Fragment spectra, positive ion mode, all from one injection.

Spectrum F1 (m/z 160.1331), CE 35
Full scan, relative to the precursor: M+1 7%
160.133 100 C8H18NO2+ (precursor)
55.054 89 C4H7+
101.059 62 C5H9O2+
60.080 58 C3H10N+
59.049 17 C3H7O+
83.049 11 C5H7O+
142.122 6 C8H16NO+
58.065 3
100.112 2
97.101 2
83.085 2
79.054 2
53.038 1
55.018 1
59.073 1
57.033 1
81.070 1
73.064 1
ID: The ion is C8H18NO2+. Elutes at 316 s.

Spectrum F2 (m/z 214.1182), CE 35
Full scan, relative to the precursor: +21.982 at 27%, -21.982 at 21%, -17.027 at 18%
166.097 100 C8H12N3O+
196.108 69 C9H14N3O2+
70.065 42 C4H8N+
214.118 20 C9H16N3O3+ (precursor)
99.055 11 C4H7N2O+
71.049 9 C4H7O+
197.091 9 C9H13N2O3+
146.096 5
184.108 5 C8H14N3O2+
56.049 5 C3H6N+
80.982 4
ID: C9H16N3O3+; most likely C9H15N3O3 as [M+H]+. No structure assigned. Elutes at 320 s.

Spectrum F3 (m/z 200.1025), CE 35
200.102 100 C8H14N3O3+ (precursor)
57.070 96 C4H9+
154.097 79 C7H12N3O+
87.044 50 C4H7O2+
182.092 45 C8H12N3O2+
74.096 42 C4H12N+
142.969 29
142.976 23
86.060 22 C4H8NO+
85.988 22
172.215 21
ID: The ion is C8H14N3O3+. Elutes at 321 s.

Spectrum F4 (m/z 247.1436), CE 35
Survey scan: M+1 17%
146.060 100 C9H8NO+
188.070 84 C11H10NO2+
60.080 56 C3H10N+ protonated trimethylamine
118.065 51 C8H8N+
144.080 24 C10H10N+
142.065 8 C10H8N+
170.060 7 C11H8NO+
120.135 7
131.171 7
68.967 6
160.826 6
96.014 6
54.986 5
ID: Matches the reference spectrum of Hypaphorine. Formula C14H18N2O2, ion [M+H]+, structure C[N+](C)(C)C(Cc1c[nH]c2ccccc12)C(=O)[O-]. Regioisomers cannot be ruled out by MS2. Class: Organic acids and derivatives / Carboxylic acids and derivatives. Elutes at 324 s.

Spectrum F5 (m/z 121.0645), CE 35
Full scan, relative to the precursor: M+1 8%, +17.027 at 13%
95.049 100 C6H7O+
121.064 71 C8H9O+ (precursor)
103.054 55 C8H7+
91.054 46 C7H7+
93.070 29 C7H9+
77.038 15 C6H5+
105.044 13
51.023 8 C4H3+
65.038 5 C5H5+
53.038 5 C4H5+
102.046 2
94.041 2
55.018 2
118.065 1
78.046 1
ID: The ion is C8H9O+. Elutes at 326 s.

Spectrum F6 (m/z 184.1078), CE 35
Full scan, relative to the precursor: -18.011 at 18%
84.055 100 C3H6N3+
184.107 75 C8H14N3O2+ (precursor)
55.054 36 C4H7+
101.059 20 C5H9O2+
65.988 12
81.073 12
67.941 11
110.069 10
107.021 10
ID: C8H14N3O2+; most likely C8H13N3O2 as [M+H]+. No structure assigned. Elutes at 336 s.

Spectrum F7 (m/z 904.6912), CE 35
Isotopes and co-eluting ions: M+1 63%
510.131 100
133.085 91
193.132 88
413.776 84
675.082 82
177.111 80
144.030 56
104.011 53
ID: No confident match or formula. Elutes at 341 s.

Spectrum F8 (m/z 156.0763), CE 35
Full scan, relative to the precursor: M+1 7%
86.060 100 C4H8NO+
128.081 68 C5H10N3O+
156.076 14 C6H10N3O2+ (precursor)
111.055 14 C5H7N2O+
69.033 11 C4H5O+
58.065 4 C3H8N+
111.092 4
56.049 3
83.060 3
54.933 2
57.045 2
68.049 1
ID: The ion is C6H10N3O2+. Elutes at 344 s.

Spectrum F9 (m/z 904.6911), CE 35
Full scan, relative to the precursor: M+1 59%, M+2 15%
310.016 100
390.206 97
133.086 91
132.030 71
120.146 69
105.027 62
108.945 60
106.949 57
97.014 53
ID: No confident match or formula. Elutes at 345 s.

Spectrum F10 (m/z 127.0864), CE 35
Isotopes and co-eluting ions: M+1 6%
109.076 100 C6H9N2+
127.086 83 C6H11N2O+ (precursor)
96.068 41
56.049 25 C3H6N+
85.076 11 C4H9N2+
81.044 5 C4H5N2+
54.034 3
95.060 3
ID: The ion is C6H11N2O+. Elutes at 347 s.

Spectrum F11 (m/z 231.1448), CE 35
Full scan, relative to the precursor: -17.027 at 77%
172.096 100 C8H14NO3+
231.145 41 C9H19N4O3+ (precursor)
90.055 29 C3H8NO2+
112.075 28 C6H10NO+
171.112 20 C8H15N2O2+
188.176 11
93.087 11
55.054 11 C4H7+
100.075 11 C5H10NO+
176.087 10
ID: C9H19N4O3+; most likely C9H18N4O3 as [M+H]+. No structure assigned. Likely class: Carboxylic acids and derivatives. Elutes at 348 s.
Chance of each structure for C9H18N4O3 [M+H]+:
COC(=O)CNC(=O)CCCCN=C(N)N (in silico), p=0.09
NC(N)=NCCCCC(=O)NCCC(=O)O (in silico), p=0.08
other, p=0.83

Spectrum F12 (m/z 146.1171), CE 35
86.060 100 C4H8NO+
68.049 58 C4H6N+
55.054 28 C4H7+
146.117 22 C7H16NO2+ (precursor)
101.059 14 C5H9O2+
84.080 11 C5H10N+
58.065 10 C3H8N+
87.063 7
59.049 6 C3H7O+
100.075 4 C5H10NO+
83.049 3
128.070 3
62.929 3
128.107 3
121.966 2
120.123 1
58.063 1
85.064 1
ID: The ion is C7H16NO2+. Elutes at 349 s.

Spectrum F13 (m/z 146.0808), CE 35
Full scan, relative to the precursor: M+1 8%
86.060 100 C4H8NO+
68.049 65 C4H6N+
55.054 31 C4H7+
146.081 20 C6H12NO3+ (precursor)
101.059 16 C5H9O2+
84.080 12 C5H10N+
58.065 9 C3H8N+
87.063 6
100.075 5 C5H10NO+
128.107 5
59.049 5 C3H7O+
62.929 4
83.049 4
100.112 2
70.916 2
ID: C6H12NO3+; most likely C6H11NO3 as [M+H]+. No structure assigned. Elutes at 350 s.
Chance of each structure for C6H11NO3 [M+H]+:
COC(=O)C1CC(O)CN1, p=0.43
other, p=0.57

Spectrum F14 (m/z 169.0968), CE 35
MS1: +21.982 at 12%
151.086 100 C8H11N2O+
123.091 100 C7H11N2+
169.097 33 C8H13N2O2+ (precursor)
109.076 23 C6H9N2+
96.068 18
95.060 13 C5H7N2+
81.044 11 C4H5N2+
160.005 9
ID: The ion is C8H13N2O2+. Elutes at 351 s.

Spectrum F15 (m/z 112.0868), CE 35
70.065 100 C4H8N+
94.074 1
65.953 1
85.891 1
55.954 1
ID: The ion is C5H10N3+. Elutes at 362 s.

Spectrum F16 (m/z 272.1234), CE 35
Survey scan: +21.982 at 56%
98.060 100 C5H8NO+
70.065 43 C4H8N+
126.055 42 C6H8NO2+
169.097 23 C8H13N2O2+
212.164 14
194.154 11
197.092 9 C9H13N2O3+
103.054 5 C8H7+
262.958 4
115.103 4
ID: C11H18N3O5+; most likely C11H17N3O5 as [M+H]+. No structure assigned. Elutes at 366 s.
Chance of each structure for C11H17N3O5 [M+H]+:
CC(NC(=O)C1CCCN1C=O)C(=O)NCC(=O)O (in silico), p=0.21
other, p=0.79

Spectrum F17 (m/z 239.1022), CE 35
98.060 100 C5H8NO+
89.059 61 C4H9O2+
126.055 50 C6H8NO2+
133.086 21
70.065 20 C4H8N+
141.953 10
99.059 8
ID: The ion is C11H15N2O4+. Likely class: Carboxylic acids and derivatives. Elutes at 367 s.
Chance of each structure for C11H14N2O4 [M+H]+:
2-[[2-(2-oxopyrrolidin-1-yl)acetyl]amino]pent-4-ynoic acid, C#CCC(NC(=O)CN1CCCC1=O)C(=O)O, p=0.37
C#CCN(CC(=O)O)C(=O)CN1CCCC1=O, p=0.13
Dietziamide C, CC1NC(=O)C(CC2=C(O)C(C)NC2=O)=C1O, p=0.03
other, p=0.47

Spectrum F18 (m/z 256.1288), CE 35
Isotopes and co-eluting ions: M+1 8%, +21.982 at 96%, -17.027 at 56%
98.060 100 C5H8NO+
126.055 37 C6H8NO2+
70.065 24 C4H8N+
211.107 8 C10H15N2O3+
239.102 5 C11H15N2O4+
72.081 5 C4H10N+
131.081 4
65.916 3
60.065 2
74.051 2
150.051 2
90.018 2
ID: C11H18N3O4+; most likely C11H17N3O4 as [M+H]+. No structure assigned. Likely class: Carboxylic acids and derivatives. Elutes at 368 s.
Chance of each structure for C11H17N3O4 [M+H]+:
NC(=O)C1COCCN1C(=O)CN1CCCC1=O (in silico), p=0.05
NC(=O)C1CC(O)CN1C(=O)C1CCCN1C=O (in silico), p=0.05
other, p=0.90

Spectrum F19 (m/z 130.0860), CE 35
70.065 100 C4H8N+
71.049 9 C4H7O+
112.087 5
60.055 5
88.112 1
ID: The ion is C6H12NO2+. Likely class: Carboxylic acids and derivatives. Elutes at 369 s.

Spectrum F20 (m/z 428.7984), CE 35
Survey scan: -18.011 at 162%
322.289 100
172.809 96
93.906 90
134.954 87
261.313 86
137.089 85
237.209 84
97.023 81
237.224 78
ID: Unknown. Elutes at 377 s.

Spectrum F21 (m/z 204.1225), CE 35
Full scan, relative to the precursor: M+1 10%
85.028 100 C4H5O2+ acylcarnitine marker
204.122 15 C9H18NO4+ (precursor)
60.080 11 C3H10N+ protonated trimethylamine
145.049 5 C6H9O4+
144.101 4 C7H14NO2+
57.033 2 C3H5O+
ID: Neutral formula C9H17NO4 ([M+H]+); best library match Acetylcarnitine, SMILES CC(=O)OC(CC(=O)[O-])C[N+](C)(C)C. In shorthand, CAR 2:0. Elutes at 378 s.

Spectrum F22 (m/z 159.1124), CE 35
96.080 100 C6H10N+
159.112 68 C7H15N2O2+ (precursor)
124.075 33 C7H10NO+
79.054 23 C6H7+
142.086 22 C7H12NO2+
72.080 20 C4H10N+
69.070 19 C5H9+
55.934 16
81.069 16 C6H9+
142.122 14
64.092 13
142.982 13
58.065 11 C3H8N+
ID: The ion is C7H15N2O2+. Elutes at 378 s.
Chance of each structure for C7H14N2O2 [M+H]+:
7-amino-2-iminoheptanoic acid, N=C(CCCCCN)C(=O)O, p=0.08
CC(=N)CCCC(N)C(=O)O (in silico), p=0.08
7-amino-7-iminoheptanoic acid, N=C(N)CCCCCC(=O)O, p=0.05
other, p=0.79

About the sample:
Source: Homo sapiens
Acquired on: Obitrap ID-X Tribrid
Decomposition stage: Skeletonised
Material: tibial bone
Clinical group: deceased body donor
Time: 872 days post-mortem
Method: HILIC, positive ESI, metabolomics
Data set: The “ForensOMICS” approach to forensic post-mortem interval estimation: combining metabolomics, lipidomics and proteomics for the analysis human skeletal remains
